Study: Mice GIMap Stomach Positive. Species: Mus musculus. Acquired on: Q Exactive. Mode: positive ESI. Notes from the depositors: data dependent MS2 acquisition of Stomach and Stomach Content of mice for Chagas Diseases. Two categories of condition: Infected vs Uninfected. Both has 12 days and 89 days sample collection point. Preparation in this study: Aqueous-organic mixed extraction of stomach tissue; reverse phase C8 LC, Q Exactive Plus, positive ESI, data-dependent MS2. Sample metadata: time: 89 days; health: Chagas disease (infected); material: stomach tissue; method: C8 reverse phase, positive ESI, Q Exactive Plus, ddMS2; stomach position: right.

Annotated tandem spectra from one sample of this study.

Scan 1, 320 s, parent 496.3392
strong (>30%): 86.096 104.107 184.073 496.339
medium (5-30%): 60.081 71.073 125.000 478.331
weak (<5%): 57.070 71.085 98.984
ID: LPC 16:0, C24H50NO7P, [M+H]+; lysophosphatidylcholine by its class-specific fragments.
Fragment ions: m/z 496.339 C24H51NO7P+ precursor; m/z 184.073 C5H15NO4P+; m/z 125.000 C2H6O4P+; m/z 104.107 C5H14NO+; m/z 86.096 C5H12N+; m/z 60.081 C3H10N+

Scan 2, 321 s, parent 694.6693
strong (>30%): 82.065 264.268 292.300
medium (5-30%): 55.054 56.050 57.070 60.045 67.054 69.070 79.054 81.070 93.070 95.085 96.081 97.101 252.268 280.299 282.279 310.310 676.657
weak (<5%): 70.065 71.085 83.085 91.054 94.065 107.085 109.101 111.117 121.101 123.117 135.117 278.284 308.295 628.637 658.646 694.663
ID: Likely formula C44H87NO4 ([M+H]+, ion C44H88NO4+). Likely class: Sphingolipids.
Fragment ions: m/z 694.663 C44H88NO4+ precursor; m/z 676.657 C44H86NO3+ loss of H2O; m/z 310.310 C20H40NO+; m/z 292.300 C20H38N+; m/z 282.279 C18H36NO+; m/z 280.299 C19H38N+; m/z 278.284 C19H36N+; m/z 264.268 C18H34N+; m/z 252.268 C17H34N+; m/z 107.085 C8H11+; m/z 97.101 C7H13+; m/z 96.081 C6H10N+; m/z 95.085 C7H11+; m/z 93.070 C7H9+; m/z 83.085 C6H11+; m/z 82.065 C5H8N+; m/z 81.070 C6H9+; m/z 79.054 C6H7+; m/z 69.070 C5H9+; m/z 67.054 C5H7+; m/z 60.045 C2H6NO+; m/z 57.070 C4H9+; m/z 56.050 C3H6N+; m/z 55.054 C4H7+

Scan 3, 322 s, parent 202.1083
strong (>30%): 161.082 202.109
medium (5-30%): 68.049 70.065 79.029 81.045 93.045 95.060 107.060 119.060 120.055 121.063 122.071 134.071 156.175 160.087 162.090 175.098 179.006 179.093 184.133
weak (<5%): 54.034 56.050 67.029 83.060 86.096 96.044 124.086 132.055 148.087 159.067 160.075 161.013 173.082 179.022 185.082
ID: Composition C10H12N5+; not identified further.
Fragment ions: m/z 202.109 C10H12N5+ precursor; m/z 185.082 C10H9N4+ loss of NH3; m/z 175.098 C9H11N4+ loss of HCN; m/z 162.090 C8H10N4+•; m/z 161.082 C8H9N4+ loss of C2H3N; m/z 160.087 C9H10N3+ loss of CH2N2; m/z 134.071 C7H8N3+ loss of C3H4N2; m/z 132.055 C7H6N3+ loss of C3H6N2; m/z 122.071 C6H8N3+ loss of C4H4N2; m/z 121.063 C6H7N3+•; m/z 120.055 C6H6N3+ loss of C4H6N2; m/z 119.060 C7H7N2+ loss of C3H5N3; m/z 107.060 C6H7N2+ loss of C4H5N3; m/z 95.060 C5H7N2+ loss of C5H5N3; m/z 93.045 C5H5N2+ loss of C5H7N3; m/z 83.060 C4H7N2+ loss of C6H5N3; m/z 81.045 C4H5N2+ loss of C6H7N3; m/z 79.029 C4H3N2+ loss of C6H9N3; m/z 70.065 C4H8N+ loss of C6H4N4; m/z 68.049 C4H6N+ loss of C6H6N4; m/z 54.034 C3H4N+ loss of C7H8N4

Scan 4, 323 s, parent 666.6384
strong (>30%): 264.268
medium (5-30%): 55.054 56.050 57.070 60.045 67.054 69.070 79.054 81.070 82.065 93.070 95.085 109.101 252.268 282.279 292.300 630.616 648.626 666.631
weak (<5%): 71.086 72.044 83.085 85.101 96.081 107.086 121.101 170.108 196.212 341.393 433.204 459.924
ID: Likely formula C42H83NO4 ([M+H]+, ion C42H84NO4+). Likely class: Sphingolipids.
Fragment ions: m/z 666.631 C42H84NO4+ precursor; m/z 648.626 C42H82NO3+ loss of H2O; m/z 630.616 C42H80NO2+ loss of 2 H2O; m/z 292.300 C20H38N+; m/z 282.279 C18H36NO+; m/z 264.268 C18H34N+; m/z 252.268 C17H34N+; m/z 109.101 C8H13+; m/z 95.085 C7H11+; m/z 93.070 C7H9+; m/z 82.065 C5H8N+; m/z 81.070 C6H9+; m/z 79.054 C6H7+; m/z 69.070 C5H9+; m/z 67.054 C5H7+; m/z 60.045 C2H6NO+; m/z 57.070 C4H9+; m/z 56.050 C3H6N+; m/z 55.054 C4H7+

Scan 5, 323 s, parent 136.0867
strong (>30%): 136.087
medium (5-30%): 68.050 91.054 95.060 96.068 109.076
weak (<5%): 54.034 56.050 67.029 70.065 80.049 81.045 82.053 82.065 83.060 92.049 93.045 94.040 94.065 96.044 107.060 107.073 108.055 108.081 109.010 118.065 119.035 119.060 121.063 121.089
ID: Composition C7H10N3+; not identified further.
Fragment ions: m/z 136.087 C7H10N3+ precursor; m/z 119.060 C7H7N2+ loss of NH3; m/z 109.076 C6H9N2+ loss of HCN; m/z 108.055 C5H6N3+ loss of C2H4; m/z 95.060 C5H7N2+ loss of C2H3N; m/z 94.065 C6H8N+ loss of CH2N2; m/z 93.045 C5H5N2+ loss of C2H5N; m/z 83.060 C4H7N2+ loss of C3H3N; m/z 82.065 C5H8N+ loss of C2H2N2; m/z 80.049 C5H6N+ loss of C2H4N2; m/z 68.050 C4H6N+ loss of C3H4N2; m/z 56.050 C3H6N+ loss of C4H4N2; m/z 54.034 C3H4N+ loss of C4H6N2

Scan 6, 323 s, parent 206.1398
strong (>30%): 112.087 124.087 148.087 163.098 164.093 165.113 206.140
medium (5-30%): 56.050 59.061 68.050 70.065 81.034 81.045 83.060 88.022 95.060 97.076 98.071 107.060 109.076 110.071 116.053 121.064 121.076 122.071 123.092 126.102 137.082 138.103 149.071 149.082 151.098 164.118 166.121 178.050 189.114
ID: Best ion formula, uncertain: C10H16N5+.
Fragment ions: m/z 206.140 C10H16N5+ precursor; m/z 189.114 C10H13N4+ loss of NH3; m/z 166.121 C8H14N4+•; m/z 165.113 C8H13N4+ loss of C2H3N; m/z 164.118 C9H14N3+ loss of CH2N2; m/z 164.093 C7H10N5+ loss of C3H6; m/z 163.098 C8H11N4+ loss of C2H5N; m/z 151.098 C7H11N4+ loss of C3H5N; m/z 149.082 C7H9N4+ loss of C3H7N; m/z 148.087 C8H10N3+ loss of C2H6N2; m/z 138.103 C7H12N3+ loss of C3H4N2; m/z 137.082 C6H9N4+ loss of C4H7N; m/z 126.102 C6H12N3+ loss of C4H4N2; m/z 124.087 C6H10N3+ loss of C4H6N2; m/z 123.092 C7H11N2+ loss of C3H5N3; m/z 122.071 C6H8N3+ loss of C4H8N2; m/z 121.076 C7H9N2+ loss of C3H7N3; m/z 112.087 C5H10N3+ loss of C5H6N2; m/z 110.071 C5H8N3+ loss of C5H8N2; m/z 109.076 C6H9N2+ loss of C4H7N3; m/z 107.060 C6H7N2+ loss of C4H9N3; m/z 98.071 C4H8N3+ loss of C6H8N2; m/z 97.076 C5H9N2+ loss of C5H7N3; m/z 95.060 C5H7N2+ loss of C5H9N3; m/z 83.060 C4H7N2+ loss of C6H9N3; m/z 81.045 C4H5N2+ loss of C6H11N3; m/z 70.065 C4H8N+ loss of C6H8N4; m/z 68.050 C4H6N+ loss of C6H10N4; m/z 59.061 C2H7N2+ loss of C8H9N3; m/z 56.050 C3H6N+ loss of C7H10N4

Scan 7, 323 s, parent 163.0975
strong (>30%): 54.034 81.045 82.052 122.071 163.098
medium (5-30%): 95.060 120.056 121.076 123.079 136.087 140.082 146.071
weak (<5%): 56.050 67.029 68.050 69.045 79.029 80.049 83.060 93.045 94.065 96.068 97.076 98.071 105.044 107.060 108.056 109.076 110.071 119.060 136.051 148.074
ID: Composition C8H11N4+; not identified further.
Fragment ions: m/z 163.098 C8H11N4+ precursor; m/z 146.071 C8H8N3+ loss of NH3; m/z 136.087 C7H10N3+ loss of HCN; m/z 123.079 C6H9N3+•; m/z 122.071 C6H8N3+ loss of C2H3N; m/z 121.076 C7H9N2+ loss of CH2N2; m/z 120.056 C6H6N3+ loss of C2H5N; m/z 109.076 C6H9N2+ loss of C2H2N2; m/z 108.056 C5H6N3+ loss of C3H5N; m/z 107.060 C6H7N2+ loss of C2H4N2; m/z 105.044 C6H5N2+ loss of C2H6N2; m/z 97.076 C5H9N2+ loss of C3H2N2; m/z 95.060 C5H7N2+ loss of C3H4N2; m/z 83.060 C4H7N2+ loss of C4H4N2; m/z 81.045 C4H5N2+ loss of C4H6N2; m/z 68.050 C4H6N+ loss of C4H5N3; m/z 56.050 C3H6N+ loss of C5H5N3; m/z 54.034 C3H4N+ loss of C5H7N3

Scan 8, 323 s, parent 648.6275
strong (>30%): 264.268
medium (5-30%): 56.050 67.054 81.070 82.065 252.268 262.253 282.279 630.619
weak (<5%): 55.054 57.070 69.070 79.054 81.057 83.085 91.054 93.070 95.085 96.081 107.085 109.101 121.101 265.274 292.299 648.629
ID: [M+H]+ of Cer 18:1;O2/24:1, C42H81NO3 (rule-based lipid annotation). Double-bond positions are not determined. Possibly an in-source product of 4.
Fragment ions: m/z 648.629 C42H82NO3+ precursor; m/z 630.619 C42H80NO2+ loss of H2O; m/z 282.279 C18H36NO+; m/z 264.268 C18H34N+; m/z 262.253 C18H32N+; m/z 252.268 C17H34N+; m/z 96.081 C6H10N+; m/z 95.085 C7H11+; m/z 93.070 C7H9+; m/z 82.065 C5H8N+; m/z 81.070 C6H9+; m/z 67.054 C5H7+; m/z 57.070 C4H9+; m/z 56.050 C3H6N+

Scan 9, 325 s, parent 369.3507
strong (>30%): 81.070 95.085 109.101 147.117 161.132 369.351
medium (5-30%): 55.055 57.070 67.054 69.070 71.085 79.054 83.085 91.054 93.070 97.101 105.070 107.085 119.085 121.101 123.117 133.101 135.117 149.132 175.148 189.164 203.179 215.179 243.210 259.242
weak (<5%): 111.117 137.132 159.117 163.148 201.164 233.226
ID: Composition C27H45+; not identified further. Likely class: Steroids and steroid derivatives.
Fragment ions: m/z 369.351 C27H45+ precursor; m/z 259.242 C19H31+ loss of C8H14; m/z 243.210 C18H27+ loss of C9H18; m/z 233.226 C17H29+ loss of C10H16; m/z 215.179 C16H23+ loss of C11H22; m/z 203.179 C15H23+ loss of C12H22; m/z 201.164 C15H21+ loss of C12H24; m/z 189.164 C14H21+ loss of C13H24; m/z 175.148 C13H19+ loss of C14H26; m/z 163.148 C12H19+; m/z 161.132 C12H17+; m/z 159.117 C12H15+; m/z 149.132 C11H17+; m/z 147.117 C11H15+; m/z 137.132 C10H17+; m/z 135.117 C10H15+; m/z 133.101 C10H13+; m/z 123.117 C9H15+; m/z 121.101 C9H13+; m/z 119.085 C9H11+; m/z 111.117 C8H15+; m/z 109.101 C8H13+; m/z 107.085 C8H11+; m/z 105.070 C8H9+; m/z 97.101 C7H13+; m/z 95.085 C7H11+; m/z 93.070 C7H9+; m/z 91.054 C7H7+; m/z 83.085 C6H11+; m/z 81.070 C6H9+; m/z 79.054 C6H7+; m/z 71.085 C5H11+; m/z 69.070 C5H9+; m/z 67.054 C5H7+; m/z 57.070 C4H9+; m/z 55.055 C4H7+

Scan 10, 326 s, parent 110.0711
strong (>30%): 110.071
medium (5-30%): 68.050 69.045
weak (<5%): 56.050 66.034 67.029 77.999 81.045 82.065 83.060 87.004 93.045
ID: Composition C5H8N3+; not identified further.
Fragment ions: m/z 110.071 C5H8N3+ precursor; m/z 93.045 C5H5N2+ loss of NH3; m/z 83.060 C4H7N2+ loss of HCN; m/z 69.045 C3H5N2+ loss of C2H3N; m/z 68.050 C4H6N+ loss of CH2N2; m/z 56.050 C3H6N+ loss of C2H2N2

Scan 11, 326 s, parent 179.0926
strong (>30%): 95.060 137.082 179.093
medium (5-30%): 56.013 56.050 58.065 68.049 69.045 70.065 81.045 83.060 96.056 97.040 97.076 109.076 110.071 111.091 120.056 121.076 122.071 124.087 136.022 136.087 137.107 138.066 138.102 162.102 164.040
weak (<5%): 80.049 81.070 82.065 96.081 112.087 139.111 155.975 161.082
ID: Composition C8H11N4O+; not identified further.
Fragment ions: m/z 179.093 C8H11N4O+ precursor; m/z 161.082 C8H9N4+ loss of H2O; m/z 138.066 C6H8N3O+ loss of C2H3N; m/z 137.082 C6H9N4+ loss of C2H2O; m/z 136.087 C7H10N3+ loss of HNCO; m/z 124.087 C6H10N3+ loss of C2HNO; m/z 122.071 C6H8N3+ loss of C2H3NO; m/z 121.076 C7H9N2+ loss of CH2N2O; m/z 120.056 C6H6N3+ loss of C2H5NO; m/z 112.087 C5H10N3+ loss of C3HNO; m/z 111.091 C6H11N2+ loss of C2N2O; m/z 110.071 C5H8N3+ loss of C3H3NO; m/z 109.076 C6H9N2+ loss of C2H2N2O; m/z 97.076 C5H9N2+ loss of C3H2N2O; m/z 97.040 C4H5N2O+ loss of C4H6N2; m/z 96.056 C4H6N3+ loss of C4H5NO; m/z 95.060 C5H7N2+ loss of C3H4N2O; m/z 83.060 C4H7N2+ loss of C4H4N2O; m/z 82.065 C5H8N+ loss of C3H3N3O; m/z 81.070 C6H9+ loss of C2H2N4O; m/z 81.045 C4H5N2+ loss of C4H6N2O; m/z 80.049 C5H6N+ loss of C3H5N3O; m/z 70.065 C4H8N+ loss of C4H3N3O; m/z 69.045 C3H5N2+ loss of C5H6N2O; m/z 68.049 C4H6N+ loss of C4H5N3O; m/z 58.065 C3H8N+ loss of C5H3N3O; m/z 56.050 C3H6N+ loss of C5H5N3O; m/z 56.013 C2H2NO+ loss of C6H9N3

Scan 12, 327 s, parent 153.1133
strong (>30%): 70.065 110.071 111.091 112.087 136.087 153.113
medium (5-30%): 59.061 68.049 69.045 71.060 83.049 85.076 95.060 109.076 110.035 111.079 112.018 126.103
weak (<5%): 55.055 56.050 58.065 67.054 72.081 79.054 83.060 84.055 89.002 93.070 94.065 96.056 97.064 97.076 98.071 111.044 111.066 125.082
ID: Composition C7H13N4+; not identified further.
Fragment ions: m/z 153.113 C7H13N4+ precursor; m/z 136.087 C7H10N3+ loss of NH3; m/z 126.103 C6H12N3+ loss of HCN; m/z 112.087 C5H10N3+ loss of C2H3N; m/z 111.091 C6H11N2+ loss of CH2N2; m/z 110.071 C5H8N3+ loss of C2H5N; m/z 109.076 C6H9N2+ loss of CH4N2; m/z 95.060 C5H7N2+ loss of C2H6N2; m/z 85.076 C4H9N2+ loss of C3H4N2; m/z 72.081 C4H10N+ loss of C3H3N3; m/z 71.060 C3H7N2+ loss of C4H6N2; m/z 70.065 C4H8N+ loss of C3H5N3; m/z 69.045 C3H5N2+ loss of C4H8N2; m/z 68.049 C4H6N+ loss of C3H7N3; m/z 59.061 C2H7N2+ loss of C5H6N2; m/z 56.050 C3H6N+ loss of C4H7N3; m/z 55.055 C4H7+ loss of C3H6N4

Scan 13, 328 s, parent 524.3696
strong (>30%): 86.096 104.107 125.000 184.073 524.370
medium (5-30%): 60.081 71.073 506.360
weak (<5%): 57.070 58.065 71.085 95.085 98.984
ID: LPC 18:0, C26H54NO7P, [M+H]+; lysophosphatidylcholine by its class-specific fragments.
Fragment ions: m/z 524.370 C26H55NO7P+ precursor; m/z 506.360 C26H53NO6P+ loss of H2O; m/z 184.073 C5H15NO4P+; m/z 125.000 C2H6O4P+; m/z 104.107 C5H14NO+; m/z 86.096 C5H12N+; m/z 60.081 C3H10N+

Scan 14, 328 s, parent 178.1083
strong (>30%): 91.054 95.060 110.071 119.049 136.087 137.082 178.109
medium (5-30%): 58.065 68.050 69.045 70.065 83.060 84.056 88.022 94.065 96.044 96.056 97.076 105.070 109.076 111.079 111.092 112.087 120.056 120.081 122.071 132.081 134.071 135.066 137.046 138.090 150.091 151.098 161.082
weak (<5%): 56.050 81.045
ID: Composition C8H12N5+; not identified further.
Fragment ions: m/z 178.109 C8H12N5+ precursor; m/z 161.082 C8H9N4+ loss of NH3; m/z 151.098 C7H11N4+ loss of HCN; m/z 137.082 C6H9N4+ loss of C2H3N; m/z 136.087 C7H10N3+ loss of CH2N2; m/z 135.066 C6H7N4+ loss of C2H5N; m/z 134.071 C7H8N3+ loss of CH4N2; m/z 122.071 C6H8N3+ loss of C2H4N2; m/z 120.056 C6H6N3+ loss of C2H6N2; m/z 112.087 C5H10N3+ loss of C3H2N2; m/z 111.092 C6H11N2+ loss of C2HN3; m/z 110.071 C5H8N3+ loss of C3H4N2; m/z 109.076 C6H9N2+ loss of C2H3N3; m/z 97.076 C5H9N2+ loss of C3H3N3; m/z 96.056 C4H6N3+ loss of C4H6N2; m/z 95.060 C5H7N2+ loss of C3H5N3; m/z 94.065 C6H8N+ loss of C2H4N4; m/z 84.056 C3H6N3+ loss of C5H6N2; m/z 83.060 C4H7N2+ loss of C4H5N3; m/z 81.045 C4H5N2+ loss of C4H7N3; m/z 70.065 C4H8N+ loss of C4H4N4; m/z 69.045 C3H5N2+ loss of C5H7N3; m/z 68.050 C4H6N+ loss of C4H6N4; m/z 58.065 C3H8N+ loss of C5H4N4; m/z 56.050 C3H6N+ loss of C5H6N4

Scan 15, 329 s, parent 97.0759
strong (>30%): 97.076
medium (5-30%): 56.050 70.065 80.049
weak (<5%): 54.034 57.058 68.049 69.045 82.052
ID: Composition C5H9N2+; not identified further.
Fragment ions: m/z 97.076 C5H9N2+ precursor; m/z 80.049 C5H6N+ loss of NH3; m/z 70.065 C4H8N+ loss of HCN; m/z 69.045 C3H5N2+ loss of C2H4; m/z 68.049 C4H6N+ loss of CH3N; m/z 56.050 C3H6N+ loss of C2H3N; m/z 54.034 C3H4N+ loss of C2H5N

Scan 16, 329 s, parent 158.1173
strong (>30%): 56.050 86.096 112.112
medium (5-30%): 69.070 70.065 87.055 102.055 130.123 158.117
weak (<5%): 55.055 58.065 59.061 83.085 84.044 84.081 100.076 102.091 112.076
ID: Likely formula C8H15NO2 ([M+H]+, ion C8H16NO2+). Likely class: Carboxylic acids and derivatives.
Ranked candidates for C8H15NO2 [M+H]+: 2-(ethenylamino)-4-methylpentanoic acid, C=CNC(CC(C)C)C(=O)O, p=0.13; 2-methyl-4-(2-methylpropyl)-1,3-oxazolidin-5-one, CC(C)CC1NC(C)OC1=O, p=0.04; something else, p=0.83
Fragment ions: m/z 158.117 C8H16NO2+ precursor; m/z 130.123 C7H16NO+ loss of CO; m/z 112.112 C7H14N+ loss of CH2O2; m/z 102.055 C4H8NO2+ loss of C4H8; m/z 86.096 C5H12N+ loss of C3H4O2; m/z 70.065 C4H8N+ loss of C4H8O2; m/z 69.070 C5H9+ loss of C3H7NO2; m/z 56.050 C3H6N+ loss of C5H10O2

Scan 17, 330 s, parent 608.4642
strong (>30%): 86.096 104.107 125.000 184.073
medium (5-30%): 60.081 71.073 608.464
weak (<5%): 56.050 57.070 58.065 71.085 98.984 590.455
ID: [M+H]+ of LPC 24:0, C32H66NO7P (rule-based lipid annotation).
Fragment ions: m/z 608.464 C32H67NO7P+ precursor; m/z 590.455 C32H65NO6P+ loss of H2O; m/z 184.073 C5H15NO4P+; m/z 125.000 C2H6O4P+; m/z 104.107 C5H14NO+; m/z 98.984 H4O4P+; m/z 86.096 C5H12N+; m/z 60.081 C3H10N+

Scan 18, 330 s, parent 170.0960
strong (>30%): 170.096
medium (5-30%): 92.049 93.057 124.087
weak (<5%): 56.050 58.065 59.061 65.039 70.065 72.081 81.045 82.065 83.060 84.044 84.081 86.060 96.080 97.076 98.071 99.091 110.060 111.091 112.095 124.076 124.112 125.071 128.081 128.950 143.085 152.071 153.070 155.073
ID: Composition C12H12N+; not identified further. Likely class: Benzene and substituted derivatives.
Fragment ions: m/z 170.096 C12H12N+ precursor; m/z 153.070 C12H9+ loss of NH3; m/z 93.057 C6H7N+•; m/z 92.049 C6H6N+ loss of C6H6; m/z 70.065 C4H8N+ loss of C8H4; m/z 65.039 C5H5+ loss of C7H7N; m/z 56.050 C3H6N+ loss of C9H6
